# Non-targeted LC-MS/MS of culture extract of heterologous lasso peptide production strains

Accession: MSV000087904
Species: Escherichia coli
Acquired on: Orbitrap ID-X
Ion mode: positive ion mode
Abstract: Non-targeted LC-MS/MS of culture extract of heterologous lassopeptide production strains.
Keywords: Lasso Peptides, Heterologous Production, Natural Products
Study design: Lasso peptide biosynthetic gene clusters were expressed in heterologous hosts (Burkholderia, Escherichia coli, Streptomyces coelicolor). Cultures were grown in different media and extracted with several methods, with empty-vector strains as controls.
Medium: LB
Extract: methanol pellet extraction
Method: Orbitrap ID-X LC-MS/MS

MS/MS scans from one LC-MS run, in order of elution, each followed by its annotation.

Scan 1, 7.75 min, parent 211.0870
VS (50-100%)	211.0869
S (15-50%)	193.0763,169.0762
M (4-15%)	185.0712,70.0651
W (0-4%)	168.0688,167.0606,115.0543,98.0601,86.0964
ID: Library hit: 1-acetyl beta carboline; C13H10N2O; [M+H]+; CC(=O)c1nccc2c1[nH]c1ccccc12.
Peak assignments: m/z 167.0606 C11H7N2+ (loss of C2H4O) | m/z 169.0762 C11H9N2+ (loss of C2H2O) | m/z 185.0712 C11H9N2O+ (loss of C2H2) | m/z 193.0763 C13H9N2+ (loss of H2O) | m/z 211.0869 precursor

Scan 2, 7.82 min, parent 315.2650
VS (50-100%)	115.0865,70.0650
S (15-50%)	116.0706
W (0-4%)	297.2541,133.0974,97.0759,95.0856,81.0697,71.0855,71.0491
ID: Tentative: Ornithine-C12:0 (C17H34N2O3, [M+H]+), CCCCCCCCCCCC(=O)NC(CCCN)C(=O)O, or a close isomer. The spectrum does not place double bonds or branches.
Peak assignments: m/z 70.0650 C4H8N+ | m/z 71.0855 C5H11+ | m/z 81.0697 C6H9+ | m/z 95.0856 C7H11+ | m/z 97.0759 C5H9N2+ | m/z 115.0865 C5H11N2O+ | m/z 116.0706 C5H10NO2+ | m/z 133.0974 C5H13N2O2+

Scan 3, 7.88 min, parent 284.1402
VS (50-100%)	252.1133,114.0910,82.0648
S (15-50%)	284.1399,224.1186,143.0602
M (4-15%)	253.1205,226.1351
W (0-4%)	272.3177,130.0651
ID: Ion formula probably C16H18N3O2+. Confidence 0.66.
Peak assignments: m/z 82.0648 C5H8N+ | m/z 114.0910 C6H12NO+ | m/z 143.0602 C9H7N2+ | m/z 224.1186 C14H14N3+ (loss of C2H4O2) | m/z 252.1133 C15H14N3O+ (loss of CH4O) | m/z 284.1399 precursor

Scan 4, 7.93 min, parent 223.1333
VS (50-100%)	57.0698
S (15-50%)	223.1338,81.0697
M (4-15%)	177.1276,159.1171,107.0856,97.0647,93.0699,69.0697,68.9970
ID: Likely formula C13H18O3 ([M+H]+, ion C13H19O3+). Confidence 0.87.
Peak assignments: m/z 57.0698 C4H9+ | m/z 68.9970 C3HO2+ | m/z 69.0697 C5H9+ | m/z 81.0697 C6H9+ | m/z 93.0699 C7H9+ | m/z 97.0647 C6H9O+ | m/z 107.0856 C8H11+ | m/z 159.1171 C12H15+ (loss of CH2O2 + H2O) | m/z 177.1276 C12H17O+ (loss of CH2O2) | m/z 223.1338 precursor

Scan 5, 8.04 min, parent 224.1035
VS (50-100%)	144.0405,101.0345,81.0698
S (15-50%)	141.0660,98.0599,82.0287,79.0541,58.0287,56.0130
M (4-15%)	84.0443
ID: Likely formula C10H13N3O3 ([M+H]+, ion C10H14N3O3+). Confidence 0.96.
Peak assignments: m/z 56.0130 C2H2NO+ | m/z 58.0287 C2H4NO+ | m/z 79.0541 C6H7+ | m/z 81.0698 C6H9+ | m/z 82.0287 C4H4NO+ | m/z 84.0443 C4H6NO+ | m/z 98.0599 C5H8NO+ | m/z 101.0345 C3H5N2O2+ | m/z 141.0660 C6H9N2O2+ (loss of C4H5NO) | m/z 144.0405 C4H6N3O3+ (loss of C6H8)

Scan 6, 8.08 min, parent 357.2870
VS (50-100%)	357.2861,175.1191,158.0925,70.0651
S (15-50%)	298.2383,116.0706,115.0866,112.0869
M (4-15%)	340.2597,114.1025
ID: C18H36N4O3, seen as [M+H]+. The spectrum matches Arg-C12:0, C(CCCCCCCCCC)C(=O)NC(CCCN=C(N)N)C(=O)O (MSI level 2). Branching and double-bond position are not determined by this spectrum.
Peak assignments: m/z 70.0651 C4H8N+ | m/z 112.0869 C5H10N3+ | m/z 114.1025 C5H12N3+ | m/z 115.0866 C5H11N2O+ | m/z 116.0706 C5H10NO2+ | m/z 158.0925 C6H12N3O2+ | m/z 175.1191 C6H15N4O2+ | m/z 298.2383 C17H32NO3+ (loss of CH5N3) | m/z 340.2597 C18H34N3O3+ (loss of NH3) | m/z 357.2861 precursor

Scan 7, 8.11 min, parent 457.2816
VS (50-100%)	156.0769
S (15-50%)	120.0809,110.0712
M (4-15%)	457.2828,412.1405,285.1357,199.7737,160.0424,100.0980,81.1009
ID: Likely formula C25H36N4O4 ([M+H]+, ion C25H37N4O4+). Likely class: Carboxylic acids and derivatives. Confidence 0.99.
Chance of each structure for C25H36N4O4 [M+H]+: CCCCCCCCCC(=O)NC(Cc1ccccc1)C(=O)NC(Cc1cnc[nH]1)C(=O)O (in silico), p=15% | CCCCCCCCCC(=O)NC(Cc1cnc[nH]1)C(=O)NC(Cc1ccccc1)C(=O)O (in silico), p=7% | something else, p=78%
Peak assignments: m/z 110.0712 C5H8N3+ | m/z 120.0809 C8H10N+ | m/z 156.0769 C6H10N3O2+ | m/z 457.2828 precursor

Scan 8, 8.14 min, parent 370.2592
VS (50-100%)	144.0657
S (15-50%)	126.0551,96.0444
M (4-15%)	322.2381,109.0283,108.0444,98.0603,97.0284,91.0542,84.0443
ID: Composition C20H36NO5+; not identified further. Confidence 1.00.
Peak assignments: m/z 84.0443 C4H6NO+ | m/z 91.0542 C7H7+ | m/z 96.0444 C5H6NO+ | m/z 97.0284 C5H5O2+ | m/z 98.0603 C5H8NO+ | m/z 108.0444 C6H6NO+ | m/z 109.0283 C6H5O2+ | m/z 126.0551 C6H8NO2+ | m/z 144.0657 C6H10NO3+ | m/z 322.2381 C19H32NO3+ (loss of CH4O2)

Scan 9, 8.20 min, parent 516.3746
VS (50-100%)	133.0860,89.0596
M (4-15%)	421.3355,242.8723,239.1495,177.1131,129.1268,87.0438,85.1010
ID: Likely formula C24H50O10 ([M+NH4]+, ion C24H54NO10+). Likely class: Organooxygen compounds. Confidence 0.97.
Chance of each structure for C24H50O10 [M+NH4]+: CCCCCCOCCOCCOCCOCCOCCOCCOCCOCCOCCO, p=47% | CCC(C)CCOCCOCCOCCOCCOCCOCCOCCOCCOCCO (in silico), p=3% | something else, p=50%
Peak assignments: m/z 85.1010 C6H13+ | m/z 87.0438 C4H7O2+ | m/z 89.0596 C4H9O2+ | m/z 129.1268 C8H17O+ | m/z 133.0860 C6H13O3+ | m/z 239.1495 C10H23O6+

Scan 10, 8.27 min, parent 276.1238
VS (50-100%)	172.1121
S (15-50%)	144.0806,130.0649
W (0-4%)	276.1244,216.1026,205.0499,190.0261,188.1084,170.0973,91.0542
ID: Likely formula C15H17NO4 ([M+H]+, ion C15H18NO4+). Confidence 0.71.
Peak assignments: m/z 130.0649 C9H8N+ | m/z 144.0806 C10H10N+ | m/z 172.1121 C12H14N+ | m/z 276.1244 precursor

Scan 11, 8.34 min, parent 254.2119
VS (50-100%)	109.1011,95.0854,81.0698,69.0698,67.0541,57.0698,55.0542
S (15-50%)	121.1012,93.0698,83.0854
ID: Composition C15H28NO2+; not identified further. Confidence 0.99.
Peak assignments: m/z 55.0542 C4H7+ | m/z 57.0698 C4H9+ | m/z 67.0541 C5H7+ | m/z 69.0698 C5H9+ | m/z 81.0698 C6H9+ | m/z 83.0854 C6H11+ | m/z 93.0698 C7H9+ | m/z 95.0854 C7H11+ | m/z 109.1011 C8H13+ | m/z 121.1012 C9H13+

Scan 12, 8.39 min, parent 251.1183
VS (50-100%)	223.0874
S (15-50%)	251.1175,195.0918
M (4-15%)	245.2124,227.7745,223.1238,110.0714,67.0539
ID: Likely formula C16H14N2O ([M+H]+, ion C16H15N2O+). Confidence 0.71.
Peak assignments: m/z 67.0539 C5H7+ | m/z 195.0918 C13H11N2+ (loss of C3H4O) | m/z 223.0874 C14H11N2O+ (loss of C2H4) | m/z 223.1238 C15H15N2+ (loss of CO) | m/z 251.1175 precursor

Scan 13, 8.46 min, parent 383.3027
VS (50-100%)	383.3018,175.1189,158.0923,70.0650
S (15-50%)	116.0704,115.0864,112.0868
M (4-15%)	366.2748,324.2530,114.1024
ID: Likely formula C20H38N4O3 ([M+H]+, ion C20H39N4O3+). Likely class: Carboxylic acids and derivatives. Confidence 0.96.
Peak assignments: m/z 70.0650 C4H8N+ | m/z 112.0868 C5H10N3+ | m/z 114.1024 C5H12N3+ | m/z 115.0864 C5H11N2O+ | m/z 116.0704 C5H10NO2+ | m/z 158.0923 C6H12N3O2+ | m/z 175.1189 C6H15N4O2+ | m/z 324.2530 C19H34NO3+ (loss of CH5N3) | m/z 366.2748 C20H36N3O3+ (loss of NH3) | m/z 383.3018 precursor

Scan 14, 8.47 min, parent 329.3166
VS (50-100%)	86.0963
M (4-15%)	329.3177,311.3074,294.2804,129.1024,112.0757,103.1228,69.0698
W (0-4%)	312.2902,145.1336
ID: Likely formula C19H40N2O2 ([M+H]+, ion C19H41N2O2+). Confidence 0.97.
Peak assignments: m/z 69.0698 C5H9+ | m/z 86.0963 C5H12N+ | m/z 103.1228 C5H15N2+ | m/z 112.0757 C6H10NO+ | m/z 129.1024 C6H13N2O+ | m/z 294.2804 C19H36NO+ (loss of H2O + NH3) | m/z 329.3177 precursor

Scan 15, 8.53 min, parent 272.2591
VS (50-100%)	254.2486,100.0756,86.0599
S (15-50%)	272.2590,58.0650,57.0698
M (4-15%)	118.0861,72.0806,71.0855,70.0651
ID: Composition C16H34NO2+; not identified further. Confidence 1.00.
Peak assignments: m/z 57.0698 C4H9+ | m/z 58.0650 C3H8N+ | m/z 70.0651 C4H8N+ | m/z 71.0855 C5H11+ | m/z 72.0806 C4H10N+ | m/z 86.0599 C4H8NO+ | m/z 100.0756 C5H10NO+ | m/z 118.0861 C5H12NO2+ | m/z 254.2486 C16H32NO+ (loss of H2O) | m/z 272.2590 precursor

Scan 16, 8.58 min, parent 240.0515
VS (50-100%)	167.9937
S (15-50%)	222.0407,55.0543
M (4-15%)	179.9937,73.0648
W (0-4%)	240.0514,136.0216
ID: Likely formula C11H13NOS2 ([M+H]+, ion C11H14NOS2+). Likely class: Benzothiazoles. Confidence 0.97.
Chance of each structure for C11H13NOS2 [M+H]+: 3-(1,3-benzothiazol-2-ylsulfanyl)butan-2-ol, CC(O)C(C)Sc1nc2ccccc2s1, p=23% | 1-(1,3-benzothiazol-2-ylsulfanyl)butan-2-ol, CCC(O)CSc1nc2ccccc2s1, p=16% | 4-(1,3-benzothiazol-2-ylsulfanyl)butan-2-ol, CC(O)CCSc1nc2ccccc2s1, p=5% | something else, p=56%
Peak assignments: m/z 55.0543 C4H7+ | m/z 73.0648 C4H9O+ | m/z 167.9937 C7H6NS2+ (loss of C4H8O) | m/z 179.9937 C8H6NS2+ (loss of C3H8O) | m/z 222.0407 C11H12NS2+ (loss of H2O) | m/z 240.0514 precursor

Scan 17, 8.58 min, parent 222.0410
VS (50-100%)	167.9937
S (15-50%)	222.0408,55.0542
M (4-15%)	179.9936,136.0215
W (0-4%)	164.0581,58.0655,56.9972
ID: Composition C11H12NS2+; not identified further. Likely class: Benzothiazoles. Confidence 0.97.
Peak assignments: m/z 55.0542 C4H7+ | m/z 136.0215 C7H6NS+ (loss of C4H6S) | m/z 167.9937 C7H6NS2+ (loss of C4H6) | m/z 179.9936 C8H6NS2+ (loss of C3H6) | m/z 222.0408 precursor

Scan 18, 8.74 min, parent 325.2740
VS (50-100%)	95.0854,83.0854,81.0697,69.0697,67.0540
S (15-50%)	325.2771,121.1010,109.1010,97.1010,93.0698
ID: Composition C20H37O3+; not identified further. Likely class: Glycerolipids. Confidence 1.00.
Peak assignments: m/z 67.0540 C5H7+ | m/z 69.0697 C5H9+ | m/z 81.0697 C6H9+ | m/z 83.0854 C6H11+ | m/z 93.0698 C7H9+ | m/z 95.0854 C7H11+ | m/z 97.1010 C7H13+ | m/z 109.1010 C8H13+ | m/z 121.1010 C9H13+ | m/z 325.2771 precursor

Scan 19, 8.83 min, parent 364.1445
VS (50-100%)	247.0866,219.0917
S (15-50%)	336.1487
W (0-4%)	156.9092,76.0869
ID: Likely formula C24H17N3O ([M+H]+, ion C24H18N3O+). Likely class: Indoles and derivatives. Confidence 0.98.
Chance of each structure for C24H17N3O [M+H]+: Trisindoline, O=C1Nc2ccccc2C1(c1c[nH]c2ccccc12)c1c[nH]c2ccccc12, p=30% | 3,3-bis(1H-indol-2-yl)-1H-indol-2-one, O=C1Nc2ccccc2C1(c1cc2ccccc2[nH]1)c1cc2ccccc2[nH]1, p=10% | O=C1Nc2ccccc2C1(c1cc2ccccc2[nH]1)c1c[nH]c2ccccc12 (in silico), p=3% | something else, p=57%
Peak assignments: m/z 219.0917 C15H11N2+ | m/z 247.0866 C16H11N2O+ | m/z 336.1487 C23H18N3+ (loss of CO)

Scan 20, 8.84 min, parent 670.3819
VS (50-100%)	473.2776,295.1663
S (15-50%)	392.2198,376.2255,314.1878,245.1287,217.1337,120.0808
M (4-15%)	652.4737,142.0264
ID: Likely formula C35H51N5O8 ([M+H]+, ion C35H52N5O8+). Confidence 0.93.
Peak assignments: m/z 120.0808 C8H10N+ | m/z 217.1337 C13H17N2O+ | m/z 245.1287 C14H17N2O2+ | m/z 295.1663 C15H23N2O4+ | m/z 314.1878 C20H26O3+•

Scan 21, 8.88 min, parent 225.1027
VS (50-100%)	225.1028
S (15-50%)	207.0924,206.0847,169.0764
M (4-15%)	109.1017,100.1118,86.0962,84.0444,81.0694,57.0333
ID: Composition C14H13N2O+; not identified further. Confidence 1.00.
Peak assignments: m/z 57.0333 C3H5O+ | m/z 81.0694 C6H9+ | m/z 84.0444 C4H6NO+ | m/z 169.0764 C11H9N2+ (loss of C3H4O) | m/z 206.0847 C14H10N2+• | m/z 207.0924 C14H11N2+ (loss of H2O) | m/z 225.1028 precursor

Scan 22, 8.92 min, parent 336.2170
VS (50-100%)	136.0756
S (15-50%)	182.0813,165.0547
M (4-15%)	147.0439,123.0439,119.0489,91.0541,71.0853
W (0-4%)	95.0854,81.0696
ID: Neutral formula C19H29NO4 ([M+H]+); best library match C10:0 N-Acyl Tyrosine, SMILES CCCCCCCCCC(=O)NC(Cc1ccc(O)cc1)C(=O)O. No standard was run, so an isomer is possible.
Peak assignments: m/z 71.0853 C5H11+ (piece *CCCCC) | m/z 81.0696 C6H9+ | m/z 91.0541 C7H7+ benzyl/tropylium | m/z 95.0854 C7H11+ | m/z 119.0489 C8H7O+ | m/z 123.0439 C7H7O2+ | m/z 136.0756 C8H10NO+ tyrosine immonium | m/z 147.0439 C9H7O2+ | m/z 165.0547 C9H9O3+ (piece *C(Cc1ccc(O)cc1)C(=O)O) | m/z 182.0813 C9H12NO3+ (piece *NC(Cc1ccc(O)cc1)C(=O)O)

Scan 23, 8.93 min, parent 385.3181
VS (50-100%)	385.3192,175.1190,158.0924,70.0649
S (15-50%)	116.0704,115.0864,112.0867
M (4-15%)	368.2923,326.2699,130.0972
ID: Level 2: C14:0 N-Acyl Arginine | C20H40N4O3 | [M+H]+ | CCCCCCCCCCCCCC(=O)NC(CCCN=C(N)N)C(=O)O Chain isomers are possible.
Peak assignments: m/z 70.0649 C4H8N+ | m/z 112.0867 C5H10N3+ | m/z 115.0864 C5H11N2O+ | m/z 116.0704 C5H10NO2+ | m/z 130.0972 C5H12N3O+ | m/z 158.0924 C6H12N3O2+ | m/z 175.1190 C6H15N4O2+ | m/z 326.2699 C19H36NO3+ (loss of CH5N3) | m/z 368.2923 C20H38N3O3+ (loss of NH3) | m/z 385.3192 precursor

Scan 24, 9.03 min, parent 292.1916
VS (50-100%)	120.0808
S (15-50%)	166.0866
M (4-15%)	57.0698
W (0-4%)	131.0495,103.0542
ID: Neutral formula C17H25NO3 ([M+H]+); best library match Phe-C8:0, SMILES C(=O)(CCCCCCC)NC(Cc1ccccc1)C(=O)O.
Peak assignments: m/z 57.0698 C4H9+ (piece *CCCC) | m/z 103.0542 C8H7+ | m/z 120.0808 C8H10N+ phenylalanine immonium | m/z 131.0495 C9H7O+ | m/z 166.0866 C9H12NO2+ (piece *NC(Cc1ccccc1)C(=O)O)

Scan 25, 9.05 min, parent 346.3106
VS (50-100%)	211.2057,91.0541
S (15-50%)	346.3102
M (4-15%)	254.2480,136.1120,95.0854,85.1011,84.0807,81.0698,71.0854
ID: Likely formula C23H40NO ([M]+, ion C23H40NO+). Confidence 0.76.
Chance of each structure for C23H40NO [M]+: CCCCCCCCCC(=O)CCCC[N+](C)(C)Cc1ccccc1 (in silico), p=19% | something else, p=81%
Peak assignments: m/z 71.0854 C5H11+ | m/z 81.0698 C6H9+ | m/z 84.0807 C5H10N+ | m/z 85.1011 C6H13+ | m/z 91.0541 C7H7+ | m/z 95.0854 C7H11+ | m/z 136.1120 C9H14N+ | m/z 211.2057 C14H27O+ | m/z 254.2480 C16H32NO+ (loss of C7H8) | m/z 346.3102 precursor

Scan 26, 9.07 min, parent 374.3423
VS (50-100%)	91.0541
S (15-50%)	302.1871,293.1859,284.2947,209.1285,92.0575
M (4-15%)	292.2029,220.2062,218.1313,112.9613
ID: Composition C25H44NO+; not identified further. Confidence 0.99.
Chance of each structure for C25H43NO [M+H]+: n-benzyloctadecanamide, CCCCCCCCCCCCCCCCCC(=O)NCc1ccccc1, p=41% | something else, p=59%
Peak assignments: m/z 91.0541 C7H7+ | m/z 220.2062 C15H26N+ | m/z 284.2947 C18H38NO+ (loss of C7H6)

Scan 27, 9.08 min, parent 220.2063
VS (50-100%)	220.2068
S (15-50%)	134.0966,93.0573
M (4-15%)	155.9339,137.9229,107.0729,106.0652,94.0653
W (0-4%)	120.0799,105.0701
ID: Composition C15H26N+; not identified further. Likely class: Pyridines and derivatives. Confidence 1.00.
Peak assignments: m/z 93.0573 C6H7N+• | m/z 94.0653 C6H8N+ | m/z 105.0701 C8H9+ | m/z 106.0652 C7H8N+ | m/z 107.0729 C7H9N+• | m/z 120.0799 C8H10N+ | m/z 134.0966 C9H12N+ (loss of C6H14) | m/z 220.2068 precursor

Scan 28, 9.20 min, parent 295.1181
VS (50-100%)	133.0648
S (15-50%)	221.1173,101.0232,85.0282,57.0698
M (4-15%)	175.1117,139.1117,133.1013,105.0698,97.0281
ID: Composition C15H19O6+; not identified further. Confidence 0.99.
Peak assignments: m/z 57.0698 C4H9+ | m/z 85.0282 C4H5O2+ | m/z 97.0281 C5H5O2+ | m/z 101.0232 C4H5O3+ | m/z 105.0698 C8H9+ | m/z 133.0648 C9H9O+ | m/z 133.1013 C10H13+ | m/z 139.1117 C9H15O+ | m/z 175.1117 C12H15O+ | m/z 221.1173 C13H17O3+ (loss of C2H2O3)

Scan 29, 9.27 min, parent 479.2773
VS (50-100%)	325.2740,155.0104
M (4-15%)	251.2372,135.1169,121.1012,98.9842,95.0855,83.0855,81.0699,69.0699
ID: Composition C23H44O8P+; not identified further. Likely class: Glycerophospholipids. Confidence 0.91.
Peak assignments: m/z 69.0699 C5H9+ | m/z 81.0699 C6H9+ | m/z 83.0855 C6H11+ | m/z 95.0855 C7H11+ | m/z 98.9842 H4O4P+ | m/z 121.1012 C9H13+ | m/z 135.1169 C10H15+ | m/z 155.0104 C3H8O5P+ | m/z 251.2372 C17H31O+ | m/z 325.2740 C20H37O3+

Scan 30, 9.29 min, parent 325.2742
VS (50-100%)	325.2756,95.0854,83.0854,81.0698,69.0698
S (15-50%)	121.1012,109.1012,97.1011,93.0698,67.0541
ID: Level 3: related to FA 16:1, with +C4H6O (+70.0419 Da). (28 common, 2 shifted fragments) That gives C20H36O3 ([M+H]+). Possibly an in-source product of 29.
Peak assignments: m/z 67.0541 C5H7+ | m/z 69.0698 C5H9+ | m/z 81.0698 C6H9+ | m/z 83.0854 C6H11+ | m/z 93.0698 C7H9+ | m/z 95.0854 C7H11+ | m/z 97.1011 C7H13+ | m/z 109.1012 C8H13+ | m/z 121.1012 C9H13+ | m/z 325.2756 precursor

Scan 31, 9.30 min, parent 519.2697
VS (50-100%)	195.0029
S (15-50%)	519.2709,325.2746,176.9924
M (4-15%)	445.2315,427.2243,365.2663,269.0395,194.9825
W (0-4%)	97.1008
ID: Likely formula C23H45O9P ([M+Na]+, ion C23H45NaO9P+). Likely class: Glycerophospholipids. Confidence 0.99.
Peak assignments: m/z 176.9924 C3H7NaO5P+ | m/z 195.0029 C3H9NaO6P+ | m/z 325.2746 C20H37O3+ | m/z 365.2663 C20H38NaO4+ | m/z 427.2243 C22H36O6P+ (loss of CH9NaO3) | m/z 445.2315 C20H39NaO7P+ (loss of C3H6O2) | m/z 519.2709 precursor

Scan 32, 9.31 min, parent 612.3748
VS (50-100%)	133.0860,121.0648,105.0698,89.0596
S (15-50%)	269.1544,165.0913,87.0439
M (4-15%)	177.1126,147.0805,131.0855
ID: Likely formula C32H50O10 ([M+NH4]+, ion C32H54NO10+). Confidence 0.90.
Chance of each structure for C32H50O10 [M+NH4]+: CC(c1ccccc1)c1ccc(OCCOCCOCCOCCOCCOCCOCCOCCOCCO)cc1 (in silico), p=9% | OCCOCCOCCOCCOCCOCCOCCOCCOCCOc1ccccc1CCc1ccccc1 (in silico), p=3% | something else, p=88%
Peak assignments: m/z 87.0439 C4H7O2+ | m/z 89.0596 C4H9O2+ | m/z 105.0698 C8H9+ | m/z 121.0648 C8H9O+ | m/z 131.0855 C10H11+ | m/z 133.0860 C6H13O3+ | m/z 147.0805 C10H11O+ | m/z 165.0913 C10H13O2+ | m/z 177.1126 C8H17O4+ | m/z 269.1544 C18H21O2+

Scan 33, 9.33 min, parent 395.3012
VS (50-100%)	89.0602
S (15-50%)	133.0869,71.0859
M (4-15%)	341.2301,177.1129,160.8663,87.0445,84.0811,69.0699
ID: Likely formula C20H42O7 ([M+H]+, ion C20H43O7+). Confidence 0.98.
Chance of each structure for C20H42O7 [M+H]+: CCCCCCCCOCCOCCOCCOCCOCCOCCO, p=46% | something else, p=54%
Peak assignments: m/z 69.0699 C5H9+ | m/z 71.0859 C5H11+ | m/z 87.0445 C4H7O2+ | m/z 89.0602 C4H9O2+ | m/z 133.0869 C6H13O3+ | m/z 177.1129 C8H17O4+

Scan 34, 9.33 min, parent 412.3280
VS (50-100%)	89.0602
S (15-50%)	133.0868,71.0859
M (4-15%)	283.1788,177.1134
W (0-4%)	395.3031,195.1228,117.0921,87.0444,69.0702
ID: Likely formula C20H42O7 ([M+NH4]+, ion C20H46NO7+). Likely class: Organooxygen compounds. Confidence 0.98.
Chance of each structure for C20H42O7 [M+NH4]+: CCCCCCCCOCCOCCOCCOCCOCCOCCO, p=47% | CCCCC(CC)COCCOCCOCCOCCOCCOCCO, p=4% | something else, p=49%
Peak assignments: m/z 71.0859 C5H11+ | m/z 89.0602 C4H9O2+ | m/z 133.0868 C6H13O3+

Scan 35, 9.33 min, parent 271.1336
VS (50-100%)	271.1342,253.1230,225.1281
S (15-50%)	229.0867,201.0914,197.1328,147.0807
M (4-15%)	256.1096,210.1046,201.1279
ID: Composition C17H19O3+; not identified further. Confidence 0.99.
Peak assignments: m/z 147.0807 C10H11O+ | m/z 197.1328 C15H17+ (loss of C2H2O3) | m/z 201.0914 C13H13O2+ (loss of C4H6O) | m/z 201.1279 C14H17O+ (loss of C3H2O2) | m/z 210.1046 C15H14O+• | m/z 225.1281 C16H17O+ (loss of CH2O2) | m/z 229.0867 C14H13O3+ (loss of C3H6) | m/z 253.1230 C17H17O2+ (loss of H2O) | m/z 256.1096 C16H16O3+• | m/z 271.1342 precursor

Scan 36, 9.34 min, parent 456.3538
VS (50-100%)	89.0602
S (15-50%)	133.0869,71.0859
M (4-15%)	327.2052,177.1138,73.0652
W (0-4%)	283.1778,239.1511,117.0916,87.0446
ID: Likely formula C22H46O8 ([M+NH4]+, ion C22H50NO8+). Likely class: Organooxygen compounds. Confidence 0.99.
Chance of each structure for C22H46O8 [M+NH4]+: CCCCCCCCOCCOCCOCCOCCOCCOCCOCCO, p=47% | CCCCC(CC)COCCOCCOCCOCCOCCOCCOCCO, p=9% | something else, p=44%
Peak assignments: m/z 71.0859 C5H11+ | m/z 73.0652 C4H9O+ | m/z 89.0602 C4H9O2+ | m/z 133.0869 C6H13O3+

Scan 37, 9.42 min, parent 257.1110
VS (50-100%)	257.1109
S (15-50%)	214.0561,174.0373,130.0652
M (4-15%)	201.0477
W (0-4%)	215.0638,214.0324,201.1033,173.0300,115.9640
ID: Likely formula C15H16N2S ([M+H]+, ion C15H17N2S+). Likely class: Indoles and derivatives. Confidence 0.98.
Chance of each structure for C15H16N2S [M+H]+: CC(C)Cc1nc(-c2c[nH]c3ccccc23)cs1 (in silico), p=10% | CC(C)Cc1ncc(-c2c[nH]c3ccccc23)s1 (in silico), p=3% | something else, p=87%
Peak assignments: m/z 130.0652 C9H8N+ | m/z 174.0373 C10H8NS+ (loss of C5H9N) | m/z 201.0477 C11H9N2S+ (loss of C4H8) | m/z 214.0561 C12H10N2S+• | m/z 215.0638 C12H11N2S+ (loss of C3H6) | m/z 257.1109 precursor

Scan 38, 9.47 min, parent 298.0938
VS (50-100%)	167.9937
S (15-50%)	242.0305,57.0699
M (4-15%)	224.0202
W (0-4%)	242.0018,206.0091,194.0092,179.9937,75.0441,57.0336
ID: Likely formula C14H19NO2S2 ([M+H]+, ion C14H20NO2S2+). Confidence 1.00.
Chance of each structure for C14H19NO2S2 [M+H]+: CC(C)(C)OCC(O)CSc1nc2ccccc2s1 (in silico), p=16% | something else, p=84%
Peak assignments: m/z 57.0699 C4H9+ | m/z 167.9937 C7H6NS2+ | m/z 224.0202 C10H10NOS2+ (loss of C4H10O) | m/z 242.0305 C10H12NO2S2+ (loss of C4H8)
